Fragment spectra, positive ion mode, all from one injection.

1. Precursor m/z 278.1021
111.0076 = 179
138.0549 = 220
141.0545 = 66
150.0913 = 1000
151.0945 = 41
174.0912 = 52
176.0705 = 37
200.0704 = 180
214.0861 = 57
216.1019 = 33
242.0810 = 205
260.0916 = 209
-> Ion C14H16NO5+, likely [M+H]+ of C14H15NO5; structure open. tR 1.2 min.
Assigned peaks: 260.0916 = C14H14NO4+ (loss of H2O) | 242.0810 = C14H12NO3+ (loss of 2 H2O) | 214.0861 = C13H12NO2+ (loss of CH2O2 + H2O) | 200.0704 = C12H10NO2+ (loss of C2H6O3) | 174.0912 = C11H12NO+ (loss of C3H4O4) | 150.0913 = C9H12NO+ (loss of C5H4O4) | 141.0545 = C7H9O3+ (loss of C7H7NO2) | 138.0549 = C7H8NO2+ (loss of C7H8O3) | 111.0076 = C5H3O3+ (loss of C9H13NO2)

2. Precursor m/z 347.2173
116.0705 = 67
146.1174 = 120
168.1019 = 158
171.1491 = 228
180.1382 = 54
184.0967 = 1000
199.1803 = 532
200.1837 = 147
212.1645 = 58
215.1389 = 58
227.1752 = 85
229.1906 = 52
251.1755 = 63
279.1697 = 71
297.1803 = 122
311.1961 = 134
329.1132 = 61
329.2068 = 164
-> Ion C16H31N2O6+, likely [M+H]+ of C16H30N2O6; structure open. tR 1.6 min.
Assigned peaks: 329.2068 = C16H29N2O5+ (loss of H2O) | 311.1961 = C16H27N2O4+ (loss of 2 H2O) | 297.1803 = C15H25N2O4+ (loss of CH6O2) | 279.1697 = C15H23N2O3+ (loss of CH8O3) | 251.1755 = C14H23N2O2+ (loss of C2H8O4) | 229.1906 = C12H25N2O2+ (loss of C4H6O4) | 227.1752 = C12H23N2O2+ (loss of C4H8O4) | 215.1389 = C10H19N2O3+ (loss of C6H12O3) | 212.1645 = C12H22NO2+ (loss of C4H9NO4) | 199.1803 = C11H23N2O+ (loss of C5H8O5) | 184.0967 = C9H14NO3+ (loss of C7H17NO3) | 180.1382 = C11H18NO+ (loss of C5H13NO5) | 171.1491 = C9H19N2O+ (loss of C7H12O5) | 168.1019 = C9H14NO2+ (loss of C7H17NO4) | 146.1174 = C7H16NO2+ | 116.0705 = C5H10NO2+

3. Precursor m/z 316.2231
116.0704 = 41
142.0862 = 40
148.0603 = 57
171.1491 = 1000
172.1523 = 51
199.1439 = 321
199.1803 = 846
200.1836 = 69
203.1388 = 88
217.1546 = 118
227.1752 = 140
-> Ion C15H30N3O4+, likely [M+H]+ of C15H29N3O4; structure open. tR 1.6 min.
Assigned peaks: 227.1752 = C12H23N2O2+ (loss of C3H7NO2) | 217.1546 = C10H21N2O3+ (loss of C5H9NO) | 203.1388 = C9H19N2O3+ (loss of C6H11NO) | 199.1803 = C11H23N2O+ (loss of C4H7NO3) | 199.1439 = C10H19N2O2+ (loss of C5H11NO2) | 171.1491 = C9H19N2O+ (loss of C6H11NO3) | 148.0603 = C5H10NO4+ (loss of C10H20N2) | 142.0862 = C7H12NO2+ (loss of C8H18N2O2) | 116.0704 = C5H10NO2+

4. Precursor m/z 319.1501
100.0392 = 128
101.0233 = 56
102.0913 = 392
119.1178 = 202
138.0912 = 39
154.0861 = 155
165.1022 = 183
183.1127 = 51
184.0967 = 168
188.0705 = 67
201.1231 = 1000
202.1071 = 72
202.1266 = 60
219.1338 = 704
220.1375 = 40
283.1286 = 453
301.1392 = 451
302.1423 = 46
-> Ion C13H23N2O7+, likely [M+H]+ of C13H22N2O7; structure open. tR 1.7 min.
Assigned peaks: 301.1392 = C13H21N2O6+ (loss of H2O) | 283.1286 = C13H19N2O5+ (loss of 2 H2O) | 219.1338 = C9H19N2O4+ (loss of C4H4O3) | 202.1071 = C9H16NO4+ (loss of C4H7NO3) | 201.1231 = C9H17N2O3+ (loss of C4H6O4) | 188.0705 = C11H10NO2+ (loss of C2H13NO5) | 184.0967 = C9H14NO3+ (loss of C4H9NO4) | 183.1127 = C9H15N2O2+ (loss of C4H8O5) | 165.1022 = C9H13N2O+ (loss of C4H10O6) | 154.0861 = C8H12NO2+ (loss of C5H11NO5) | 119.1178 = C5H15N2O+ | 102.0913 = C5H12NO+ | 101.0233 = C4H5O3+ | 100.0392 = C4H6NO2+
Candidates for C13H22N2O7 [M+H]+, with the chance of each: 0.16 O=C(O)CCC(=O)NCCCCCN(O)C(=O)CCC(=O)O (in silico) | 0.84 none of these

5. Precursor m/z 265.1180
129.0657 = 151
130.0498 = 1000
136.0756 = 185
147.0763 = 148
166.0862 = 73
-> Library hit: Phenylacetylglutamine; C13H16N2O4; [M+H]+; NC(=O)CCC(NC(=O)Cc1ccccc1)C(=O)O. Class: Organic acids and derivatives > Carboxylic acids and derivatives. tR 1.7 min.
Assigned peaks: 147.0763 = C5H11N2O3+ from *NC(CCC(N)=O)C(=O)O | 136.0756 = C8H10NO+ from *NC(=O)Cc1ccccc1 | 130.0498 = C5H8NO3+ from *C(CCC(N)=O)C(=O)O | 129.0657 = C5H9N2O2+ (loss of C8H8O2)

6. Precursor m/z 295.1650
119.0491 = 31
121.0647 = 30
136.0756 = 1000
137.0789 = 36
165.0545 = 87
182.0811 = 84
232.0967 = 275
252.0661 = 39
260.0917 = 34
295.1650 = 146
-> [M+H]+ of C15H22N2O4. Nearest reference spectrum H-Tyr-Leu-OH, CC(C)CC(NC(=O)C(N)Cc1ccc(O)cc1)C(=O)O; the fit is partial, so an isomer is as likely. Ambiguous: H-Tyr-Ile-OH (CCC(C)C(NC(=O)C(N)Cc1ccc(O)cc1)C(=O)O) fits too. Class: Organic acids and derivatives / Carboxylic acids and derivatives. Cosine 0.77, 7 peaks. tR 1.8 min.
Assigned peaks: 295.1650 = precursor | 136.0756 = C8H10NO+ (loss of C7H13NO3) | 121.0647 = C8H9O+ (loss of C7H14N2O3) | 119.0491 = C8H7O+ (loss of C7H16N2O3)

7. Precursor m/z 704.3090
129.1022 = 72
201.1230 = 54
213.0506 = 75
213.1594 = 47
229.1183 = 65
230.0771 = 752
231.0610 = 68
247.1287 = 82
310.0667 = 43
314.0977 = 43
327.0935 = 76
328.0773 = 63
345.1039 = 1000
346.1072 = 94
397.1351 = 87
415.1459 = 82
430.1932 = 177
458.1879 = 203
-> Ion C28H46N7O14+, likely [M+H]+ of C28H45N7O14; structure open. tR 1.8 min.
Assigned peaks: 430.1932 = C17H28N5O8+ | 415.1459 = C16H23N4O9+ | 397.1351 = C16H21N4O8+ | 345.1039 = C12H17N4O8+ | 328.0773 = C12H14N3O8+ | 327.0935 = C12H15N4O7+ | 314.0977 = C12H16N3O7+ | 310.0667 = C12H12N3O7+ | 247.1287 = C10H19N2O5+ | 231.0610 = C8H11N2O6+ | 230.0771 = C8H12N3O5+ | 229.1183 = C10H17N2O4+ | 213.1594 = C11H21N2O2+ | 213.0506 = C8H9N2O5+ | 201.1230 = C9H17N2O3+ | 129.1022 = C6H13N2O+

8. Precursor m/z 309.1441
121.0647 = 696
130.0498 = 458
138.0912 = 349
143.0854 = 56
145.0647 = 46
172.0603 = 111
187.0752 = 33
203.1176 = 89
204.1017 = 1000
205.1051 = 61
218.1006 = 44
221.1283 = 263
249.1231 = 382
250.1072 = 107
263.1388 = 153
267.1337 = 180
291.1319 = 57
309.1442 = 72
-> Ion C15H21N2O5+, likely [M+H]+ of C15H20N2O5; structure open. Class: Carboxylic acids and derivatives. tR 1.9 min.
Assigned peaks: 309.1442 = precursor | 267.1337 = C13H19N2O4+ (loss of C2H2O) | 263.1388 = C14H19N2O3+ (loss of CH2O2) | 250.1072 = C13H16NO4+ (loss of C2H5NO) | 249.1231 = C13H17N2O3+ (loss of C2H4O2) | 221.1283 = C12H17N2O2+ (loss of C3H4O3) | 204.1017 = C12H14NO2+ (loss of C3H7NO3) | 203.1176 = C12H15N2O+ (loss of C3H6O4) | 172.0603 = C7H10NO4+ (loss of C8H11NO) | 145.0647 = C10H9O+ (loss of C5H12N2O4) | 143.0854 = C11H11+ (loss of C4H10N2O5) | 138.0912 = C8H12NO+ (loss of C7H9NO4) | 130.0498 = C5H8NO3+ (loss of C10H13NO2) | 121.0647 = C8H9O+ (loss of C7H12N2O4)
Candidates for C15H20N2O5 [M+H]+, with the chance of each: 0.15 CC(=O)NC(CCC(=O)NCCc1ccc(O)cc1)C(=O)O (in silico) | 0.09 CC(=O)NC(CCC(=O)O)C(=O)NCCc1ccc(O)cc1 | 0.76 none of these

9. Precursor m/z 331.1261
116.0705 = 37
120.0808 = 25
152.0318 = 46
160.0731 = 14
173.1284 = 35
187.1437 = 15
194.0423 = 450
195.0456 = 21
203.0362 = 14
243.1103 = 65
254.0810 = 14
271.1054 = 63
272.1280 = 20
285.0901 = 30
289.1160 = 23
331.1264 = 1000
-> Ion C15H20N2NaO5+, likely [M+Na]+ of C15H20N2O5; structure open. tR 1.9 min.
Assigned peaks: 331.1264 = precursor | 289.1160 = C13H18N2NaO4+ (loss of C2H2O) | 271.1054 = C13H16N2NaO3+ (loss of C2H4O2) | 243.1103 = C12H16N2NaO2+ (loss of C3H4O3) | 194.0423 = C7H9NNaO4+ (loss of C8H11NO) | 173.1284 = C8H17N2O2+ (loss of C7H3NaO3) | 152.0318 = C5H7NNaO3+ (loss of C10H13NO2) | 120.0808 = C8H10N+ | 116.0705 = C5H10NO2+
Candidates for C15H20N2O5 [M+Na]+, with the chance of each: 0.24 CC(=O)NC(CCC(=O)O)C(=O)NCCc1ccc(O)cc1 | 0.09 CC(=O)NC(CCC(=O)NCCc1ccc(O)cc1)C(=O)O (in silico) | 0.67 none of these

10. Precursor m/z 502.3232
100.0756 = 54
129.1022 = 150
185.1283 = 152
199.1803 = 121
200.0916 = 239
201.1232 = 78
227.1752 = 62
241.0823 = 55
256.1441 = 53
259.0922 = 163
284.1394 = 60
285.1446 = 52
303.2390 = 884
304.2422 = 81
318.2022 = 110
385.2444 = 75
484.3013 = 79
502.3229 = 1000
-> Ion C23H44N5O7+, likely [M+H]+ of C23H43N5O7; structure open. tR 1.9 min.
Assigned peaks: 502.3229 = precursor | 385.2444 = C18H33N4O5+ (loss of C5H11NO2) | 318.2022 = C14H28N3O5+ (loss of C9H16N2O2) | 303.2390 = C14H31N4O3+ (loss of C9H13NO4) | 285.1446 = C13H21N2O5+ | 259.0922 = C10H15N2O6+ | 256.1441 = C15H18N3O+ | 241.0823 = C10H13N2O5+ | 227.1752 = C12H23N2O2+ | 201.1232 = C9H17N2O3+ | 200.0916 = C9H14NO4+ | 199.1803 = C11H23N2O+ | 185.1283 = C9H17N2O2+ | 129.1022 = C6H13N2O+ | 100.0756 = C5H10NO+

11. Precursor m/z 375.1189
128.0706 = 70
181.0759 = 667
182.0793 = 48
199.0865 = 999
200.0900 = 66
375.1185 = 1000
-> Ion C18H19N2O7+, likely [M+H]+ of C18H18N2O7; structure open. tR 1.9 min.
Assigned peaks: 375.1185 = precursor | 199.0865 = C12H11N2O+ (loss of C6H8O6) | 181.0759 = C12H9N2+ (loss of C6H10O7) | 128.0706 = C6H10NO2+
Candidates for C18H18N2O7 [M+H]+, with the chance of each: 0.12 O=C(O)C1OC(OCc2nccc3c2[nH]c2ccccc23)C(O)C(O)C1O (in silico) | 0.88 none of these

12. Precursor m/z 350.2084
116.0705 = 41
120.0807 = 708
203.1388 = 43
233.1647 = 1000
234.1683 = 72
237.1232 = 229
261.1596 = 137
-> Ion C18H28N3O4+, likely [M+H]+ of C18H27N3O4; structure open. Class: Polypeptides. tR 2.1 min.
Assigned peaks: 261.1596 = C15H21N2O2+ (loss of C3H7NO2) | 237.1232 = C12H17N2O3+ (loss of C6H11NO) | 233.1647 = C14H21N2O+ (loss of C4H7NO3) | 203.1388 = C9H19N2O3+ (loss of C9H9NO) | 120.0807 = C8H10N+ | 116.0705 = C5H10NO2+

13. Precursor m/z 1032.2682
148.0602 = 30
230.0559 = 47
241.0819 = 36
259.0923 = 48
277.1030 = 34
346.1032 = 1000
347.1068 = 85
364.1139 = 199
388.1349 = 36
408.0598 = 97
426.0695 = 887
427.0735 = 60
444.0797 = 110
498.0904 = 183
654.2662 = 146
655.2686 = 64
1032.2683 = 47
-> Ion C39H51N7O24P+, likely [M+H]+ of C39H50N7O24P; structure open. Class: Carboxylic acids and derivatives. tR 2.1 min.
Assigned peaks: 1032.2683 = precursor | 346.1032 = C16H16N3O6+ | 259.0923 = C10H15N2O6+ | 230.0559 = C11H8N3O3+
Candidates for C39H50N7O24P [M+H]+, with the chance of each: 0.16 CC(OP(=O)(O)OCC(O)C(O)C(O)Cn1c2nc(=O)[nH]c(=O)c-2cc2ccc(O)cc21)C(=O)NC(CCC(=O)NC(CCC(=O)NC(CCC(=O)NC(CCC(=O)O)C(=O)O)C(=O)O)C(=O)O)C(=O)O (in silico) | 0.84 none of these

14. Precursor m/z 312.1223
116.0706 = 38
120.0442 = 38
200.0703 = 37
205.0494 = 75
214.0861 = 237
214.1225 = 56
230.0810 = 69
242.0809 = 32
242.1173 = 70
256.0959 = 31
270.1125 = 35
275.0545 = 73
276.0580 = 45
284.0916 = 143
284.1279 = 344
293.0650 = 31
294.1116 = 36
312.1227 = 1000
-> Tentative composition C18H18NO4+. tR 2.2 min.
Assigned peaks: 312.1227 = precursor | 294.1116 = C18H16NO3+ (loss of H2O) | 284.1279 = C17H18NO3+ (loss of CO) | 284.0916 = C16H14NO4+ (loss of C2H4) | 270.1125 = C16H16NO3+ (loss of C2H2O) | 256.0959 = C15H14NO3+ (loss of C3H4O) | 242.1173 = C15H16NO2+ (loss of C3H2O2) | 242.0809 = C14H12NO3+ (loss of C4H6O) | 230.0810 = C13H12NO3+ (loss of C5H6O) | 214.1225 = C14H16NO+ (loss of C4H2O3) | 214.0861 = C13H12NO2+ (loss of C5H6O2) | 205.0494 = C11H9O4+ (loss of C7H9N) | 200.0703 = C12H10NO2+ (loss of C6H8O2) | 120.0442 = C7H6NO+ (loss of C11H12O3) | 116.0706 = C5H10NO2+ (loss of C13H8O2)

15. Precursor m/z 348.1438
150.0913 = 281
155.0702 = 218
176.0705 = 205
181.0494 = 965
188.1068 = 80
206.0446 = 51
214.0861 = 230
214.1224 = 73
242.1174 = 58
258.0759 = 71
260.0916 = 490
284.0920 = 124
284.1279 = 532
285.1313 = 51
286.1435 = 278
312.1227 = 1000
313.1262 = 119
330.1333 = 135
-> Ion C18H22NO6+, likely [M+H]+ of C18H21NO6; structure open. tR 2.2 min.
Assigned peaks: 330.1333 = C18H20NO5+ (loss of H2O) | 312.1227 = C18H18NO4+ (loss of 2 H2O) | 286.1435 = C17H20NO3+ (loss of CH2O3) | 284.1279 = C17H18NO3+ (loss of CH2O2 + H2O) | 284.0920 = C16H14NO4+ (loss of C2H8O2) | 260.0916 = C14H14NO4+ (loss of C4H8O2) | 258.0759 = C14H12NO4+ (loss of C4H10O2) | 242.1174 = C15H16NO2+ (loss of C3H6O4) | 214.1224 = C14H16NO+ (loss of C4H6O5) | 214.0861 = C13H12NO2+ (loss of C5H10O4) | 206.0446 = C10H8NO4+ (loss of C8H14O2) | 188.1068 = C12H14NO+ (loss of C6H8O5) | 181.0494 = C9H9O4+ (loss of C9H13NO2) | 176.0705 = C10H10NO2+ (loss of C8H12O4) | 155.0702 = C8H11O3+ (loss of C10H11NO3) | 150.0913 = C9H12NO+ (loss of C9H10O5)

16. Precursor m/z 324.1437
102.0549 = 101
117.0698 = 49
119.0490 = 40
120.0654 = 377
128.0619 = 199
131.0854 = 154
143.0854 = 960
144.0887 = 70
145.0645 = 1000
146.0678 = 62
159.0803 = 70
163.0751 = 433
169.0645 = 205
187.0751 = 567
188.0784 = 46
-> Ion C16H22NO6+, likely [M+H]+ of C16H21NO6; structure open. tR 2.2 min.
Assigned peaks: 187.0751 = C12H11O2+ (loss of C4H11NO4) | 169.0645 = C12H9O+ (loss of C4H13NO5) | 163.0751 = C10H11O2+ (loss of C6H11NO4) | 159.0803 = C11H11O+ (loss of C5H11NO5) | 145.0645 = C10H9O+ (loss of C6H13NO5) | 143.0854 = C11H11+ (loss of C5H11NO6) | 131.0854 = C10H11+ (loss of C6H11NO6) | 128.0619 = C10H8+• | 120.0654 = C4H10NO3+ | 119.0490 = C8H7O+ | 117.0698 = C9H9+ | 102.0549 = C4H8NO2+

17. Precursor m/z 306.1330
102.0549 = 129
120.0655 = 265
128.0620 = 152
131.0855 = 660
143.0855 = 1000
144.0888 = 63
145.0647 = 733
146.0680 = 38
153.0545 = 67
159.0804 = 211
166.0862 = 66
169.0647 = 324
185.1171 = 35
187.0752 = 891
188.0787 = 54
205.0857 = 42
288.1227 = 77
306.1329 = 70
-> Ion formula C16H20NO5+; adduct and structure open. tR 2.3 min.
Assigned peaks: 306.1329 = precursor | 288.1227 = C16H18NO4+ (loss of H2O) | 205.0857 = C12H13O3+ (loss of C4H7NO2) | 187.0752 = C12H11O2+ (loss of C4H9NO3) | 169.0647 = C12H9O+ (loss of C4H11NO4) | 166.0862 = C9H12NO2+ (loss of C7H8O3) | 159.0804 = C11H11O+ (loss of C5H9NO4) | 153.0545 = C8H9O3+ (loss of C8H11NO2) | 145.0647 = C10H9O+ (loss of C6H11NO4) | 143.0855 = C11H11+ (loss of C5H9NO5) | 131.0855 = C10H11+ (loss of C6H9NO5) | 128.0620 = C10H8+• | 120.0655 = C4H10NO3+ (loss of C12H10O2) | 102.0549 = C4H8NO2+

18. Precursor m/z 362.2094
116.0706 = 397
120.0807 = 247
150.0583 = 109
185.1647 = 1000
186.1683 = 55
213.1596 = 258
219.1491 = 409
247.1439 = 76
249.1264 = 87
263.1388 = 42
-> Ion C16H32N3O4S+, likely [M+H]+ of C16H31N3O4S; structure open. tR 2.3 min.
Assigned peaks: 249.1264 = C10H21N2O3S+ (loss of C6H11NO) | 247.1439 = C14H19N2O2+ (loss of C2H13NO2S) | 219.1491 = C13H19N2O+ (loss of C3H13NO3S) | 213.1596 = C11H21N2O2+ (loss of C5H11NO2S) | 185.1647 = C10H21N2O+ (loss of C6H11NO3S) | 150.0583 = C5H12NO2S+ | 120.0807 = C8H10N+ | 116.0706 = C5H10NO2+

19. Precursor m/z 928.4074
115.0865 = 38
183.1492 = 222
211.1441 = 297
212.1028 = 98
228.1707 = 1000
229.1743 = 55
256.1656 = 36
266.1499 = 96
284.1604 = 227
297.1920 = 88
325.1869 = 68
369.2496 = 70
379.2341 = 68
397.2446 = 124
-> Not annotated. tR 2.3 min.

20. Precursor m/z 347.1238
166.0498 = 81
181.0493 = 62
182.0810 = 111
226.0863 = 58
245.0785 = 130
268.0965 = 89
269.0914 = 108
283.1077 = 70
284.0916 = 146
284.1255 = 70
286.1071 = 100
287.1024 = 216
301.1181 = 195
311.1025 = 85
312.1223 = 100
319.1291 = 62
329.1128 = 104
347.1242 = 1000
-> Tentative composition C17H19N2O6+. tR 2.3 min.
Assigned peaks: 347.1242 = precursor | 329.1128 = C17H17N2O5+ (loss of H2O) | 319.1291 = C16H19N2O5+ (loss of CO) | 311.1025 = C17H15N2O4+ (loss of 2 H2O) | 301.1181 = C16H17N2O4+ (loss of CH2O2) | 287.1024 = C15H15N2O4+ (loss of C2H4O2) | 286.1071 = C16H16NO4+ (loss of CH3NO2) | 284.0916 = C16H14NO4+ (loss of CH5NO2) | 283.1077 = C16H15N2O3+ (loss of CH2O2 + H2O) | 269.0914 = C15H13N2O3+ (loss of C2H6O3) | 268.0965 = C16H14NO3+ (loss of CH5NO3) | 226.0863 = C14H12NO2+ (loss of C3H7NO4) | 182.0810 = C9H12NO3+ (loss of C8H7NO3) | 181.0493 = C9H9O4+ (loss of C8H10N2O2) | 166.0498 = C8H8NO3+ (loss of C9H11NO3)

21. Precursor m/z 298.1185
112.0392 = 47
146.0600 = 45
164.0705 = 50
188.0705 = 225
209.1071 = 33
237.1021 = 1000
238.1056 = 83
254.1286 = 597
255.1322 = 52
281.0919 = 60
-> Ion formula C16H16N3O3+; adduct and structure open. tR 2.3 min.
Assigned peaks: 281.0919 = C16H13N2O3+ (loss of NH3) | 254.1286 = C15H16N3O+ (loss of CO2) | 237.1021 = C15H13N2O+ (loss of CH3NO2) | 188.0705 = C11H10NO2+ (loss of C5H6N2O) | 164.0705 = C9H10NO2+ (loss of C7H6N2O) | 146.0600 = C9H8NO+ (loss of C7H8N2O2) | 112.0392 = C5H6NO2+ (loss of C11H10N2O)

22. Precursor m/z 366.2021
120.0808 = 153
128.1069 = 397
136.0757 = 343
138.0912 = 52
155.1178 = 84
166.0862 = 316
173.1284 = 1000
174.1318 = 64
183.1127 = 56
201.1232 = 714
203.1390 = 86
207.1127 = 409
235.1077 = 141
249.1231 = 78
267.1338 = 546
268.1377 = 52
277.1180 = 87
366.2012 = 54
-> Ion C18H28N3O5+, likely [M+H]+ of C18H27N3O5; structure open. Class: Polypeptides. tR 2.4 min.
Assigned peaks: 366.2012 = precursor | 277.1180 = C14H17N2O4+ (loss of C4H11NO) | 267.1338 = C13H19N2O4+ (loss of C5H9NO) | 249.1231 = C13H17N2O3+ (loss of C5H11NO2) | 235.1077 = C12H15N2O3+ (loss of C6H13NO2) | 207.1127 = C11H15N2O2+ (loss of C7H13NO3) | 203.1390 = C9H19N2O3+ (loss of C9H9NO2) | 201.1232 = C9H17N2O3+ (loss of C9H11NO2) | 183.1127 = C9H15N2O2+ (loss of C9H13NO3) | 173.1284 = C8H17N2O2+ (loss of C10H11NO3) | 166.0862 = C9H12NO2+ | 155.1178 = C8H15N2O+ | 138.0912 = C8H12NO+ | 136.0757 = C8H10NO+ | 128.1069 = C7H14NO+ | 120.0808 = C8H10N+
Candidates for C18H27N3O5 [M+H]+, with the chance of each: 0.44 Val-Thr-Phe, CC(C)C(N)C(=O)NC(C(=O)NC(Cc1ccccc1)C(=O)O)C(C)O | 0.56 none of these

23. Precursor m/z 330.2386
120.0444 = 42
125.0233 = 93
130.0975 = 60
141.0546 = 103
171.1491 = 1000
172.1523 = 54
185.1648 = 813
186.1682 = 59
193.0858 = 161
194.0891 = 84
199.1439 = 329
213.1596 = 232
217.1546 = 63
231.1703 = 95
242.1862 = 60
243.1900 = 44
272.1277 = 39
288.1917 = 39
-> Ion C16H32N3O4+, likely [M+H]+ of C16H31N3O4; structure open. tR 2.4 min.
Assigned peaks: 242.1862 = C12H24N3O2+ (loss of C4H8O2) | 231.1703 = C11H23N2O3+ (loss of C5H9NO) | 217.1546 = C10H21N2O3+ (loss of C6H11NO) | 213.1596 = C11H21N2O2+ (loss of C5H11NO2) | 199.1439 = C10H19N2O2+ (loss of C6H13NO2) | 185.1648 = C10H21N2O+ (loss of C6H11NO3) | 171.1491 = C9H19N2O+ (loss of C7H13NO3) | 141.0546 = C7H9O3+ (loss of C9H23N3O) | 130.0975 = C5H12N3O+ | 125.0233 = C6H5O3+ | 120.0444 = C7H6NO+
Candidates for C16H31N3O4 [M+H]+, with the chance of each: 0.24 Leu-Val-Val, CC(C)CC(N)C(=O)NC(C(=O)NC(C(=O)O)C(C)C)C(C)C | 0.06 Ile-Val-Val, CCC(C)C(N)C(=O)NC(C(=O)NC(C(=O)O)C(C)C)C(C)C | 0.04 Val-Val-Ile, CCC(C)C(NC(=O)C(NC(=O)C(N)C(C)C)C(C)C)C(=O)O | 0.66 none of these

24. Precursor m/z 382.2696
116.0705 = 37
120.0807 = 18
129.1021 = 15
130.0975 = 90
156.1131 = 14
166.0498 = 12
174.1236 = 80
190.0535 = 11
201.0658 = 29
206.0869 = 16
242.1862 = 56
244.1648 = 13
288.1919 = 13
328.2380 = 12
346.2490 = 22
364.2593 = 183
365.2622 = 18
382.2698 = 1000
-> Ion C20H36N3O4+, likely [M+H]+ of C20H35N3O4; structure open. tR 2.4 min.
Assigned peaks: 382.2698 = precursor | 364.2593 = C20H34N3O3+ (loss of H2O) | 346.2490 = C20H32N3O2+ (loss of 2 H2O) | 328.2380 = C20H30N3O+ (loss of 3 H2O) | 288.1919 = C13H26N3O4+ (loss of C7H10) | 244.1648 = C11H22N3O3+ (loss of C9H14O) | 242.1862 = C12H24N3O2+ (loss of C8H12O2) | 201.0658 = C11H9N2O2+ (loss of C9H27NO2) | 174.1236 = C7H16N3O2+ | 166.0498 = C8H8NO3+ | 156.1131 = C7H14N3O+ | 130.0975 = C5H12N3O+ | 129.1021 = C6H13N2O+ | 120.0807 = C8H10N+ | 116.0705 = C5H10NO2+

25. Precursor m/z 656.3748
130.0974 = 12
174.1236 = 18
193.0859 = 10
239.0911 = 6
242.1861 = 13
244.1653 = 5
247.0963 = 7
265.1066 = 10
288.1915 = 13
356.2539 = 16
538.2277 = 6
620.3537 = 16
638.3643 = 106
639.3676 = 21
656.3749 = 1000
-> Best formula C32H53N3O11 as [M+H]+; not identified further. tR 2.4 min.
Assigned peaks: 656.3749 = precursor | 638.3643 = C32H52N3O10+ (loss of H2O) | 620.3537 = C32H50N3O9+ (loss of 2 H2O) | 356.2539 = C18H34N3O4+ | 288.1915 = C13H26N3O4+ | 265.1066 = C14H17O5+ | 247.0963 = C14H15O4+ | 244.1653 = C11H22N3O3+ | 242.1861 = C12H24N3O2+ | 239.0911 = C12H15O5+ | 193.0859 = C11H13O3+ | 174.1236 = C7H16N3O2+ | 130.0974 = C5H12N3O+

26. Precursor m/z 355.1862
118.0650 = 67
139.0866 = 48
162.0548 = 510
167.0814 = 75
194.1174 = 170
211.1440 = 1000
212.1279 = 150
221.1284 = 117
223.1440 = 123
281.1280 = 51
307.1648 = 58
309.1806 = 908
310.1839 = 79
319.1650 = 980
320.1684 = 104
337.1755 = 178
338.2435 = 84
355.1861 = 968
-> Ion C17H27N2O6+, likely [M+H]+ of C17H26N2O6; structure open. tR 2.4 min.
Assigned peaks: 355.1861 = precursor | 337.1755 = C17H25N2O5+ (loss of H2O) | 319.1650 = C17H23N2O4+ (loss of 2 H2O) | 309.1806 = C16H25N2O4+ (loss of CH2O2) | 307.1648 = C16H23N2O4+ (loss of CH4O2) | 223.1440 = C12H19N2O2+ (loss of C5H8O4) | 221.1284 = C12H17N2O2+ (loss of C5H10O4) | 212.1279 = C11H18NO3+ (loss of C6H9NO3) | 211.1440 = C11H19N2O2+ (loss of C6H8O4) | 194.1174 = C11H16NO2+ (loss of C6H11NO4) | 167.0814 = C8H11N2O2+ (loss of C9H16O4) | 162.0548 = C9H8NO2+ (loss of C8H19NO4) | 139.0866 = C7H11N2O+ | 118.0650 = C8H8N+
Candidates for C17H26N2O6 [M+H]+, with the chance of each: 0.27 CC(C)CC1C(=O)N2CCCC2C2(O)OC(C(=O)O)(C(C)C)C(=O)N12 | 0.73 none of these

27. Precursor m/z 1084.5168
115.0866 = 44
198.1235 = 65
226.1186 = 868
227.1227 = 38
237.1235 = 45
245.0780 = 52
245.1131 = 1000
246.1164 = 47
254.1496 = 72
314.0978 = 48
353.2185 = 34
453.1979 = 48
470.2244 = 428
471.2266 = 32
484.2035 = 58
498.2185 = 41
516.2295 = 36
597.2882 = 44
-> Unassigned. tR 2.4 min.

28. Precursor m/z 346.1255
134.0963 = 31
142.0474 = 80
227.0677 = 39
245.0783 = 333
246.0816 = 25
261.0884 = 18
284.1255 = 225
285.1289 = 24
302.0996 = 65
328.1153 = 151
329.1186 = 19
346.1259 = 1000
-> Ion C16H21NNaO6+, likely [M+Na]+ of C16H21NO6; structure open. Class: Carboxylic acids and derivatives. tR 2.5 min.
Assigned peaks: 346.1259 = precursor | 328.1153 = C16H19NNaO5+ (loss of H2O) | 302.0996 = C14H17NNaO5+ (loss of C2H4O) | 284.1255 = C15H19NNaO3+ (loss of CH2O3) | 245.0783 = C12H14NaO4+ (loss of C4H7NO2) | 227.0677 = C12H12NaO3+ (loss of C4H9NO3) | 142.0474 = C4H9NNaO3+ | 134.0963 = C9H12N+

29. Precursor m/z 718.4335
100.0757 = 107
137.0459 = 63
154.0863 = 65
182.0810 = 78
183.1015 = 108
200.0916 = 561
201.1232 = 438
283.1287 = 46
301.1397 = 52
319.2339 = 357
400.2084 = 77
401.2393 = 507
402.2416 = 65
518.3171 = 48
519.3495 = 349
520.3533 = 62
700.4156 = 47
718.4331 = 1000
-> Ion C32H60N7O11+, likely [M+H]+ of C32H59N7O11; structure open. tR 2.5 min.
Assigned peaks: 718.4331 = precursor | 519.3495 = C23H47N6O7+ (loss of C9H13NO4) | 518.3171 = C23H44N5O8+ | 401.2393 = C18H33N4O6+ | 400.2084 = C18H30N3O7+ | 319.2339 = C14H31N4O4+ | 283.1287 = C13H19N2O5+ | 201.1232 = C9H17N2O3+ | 200.0916 = C9H14NO4+ | 183.1015 = C10H15O3+ | 182.0810 = C9H12NO3+ | 154.0863 = C8H12NO2+ | 137.0459 = C5H5N4O+ | 100.0757 = C5H10NO+

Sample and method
Sample origin: Streptomyces sp.
Mass spectrometer: Q Exactive
Material: culture extract
Time: 14 days
Method: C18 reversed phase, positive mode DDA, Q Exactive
Extract: methanol
Medium: ISP-2 agar
Title: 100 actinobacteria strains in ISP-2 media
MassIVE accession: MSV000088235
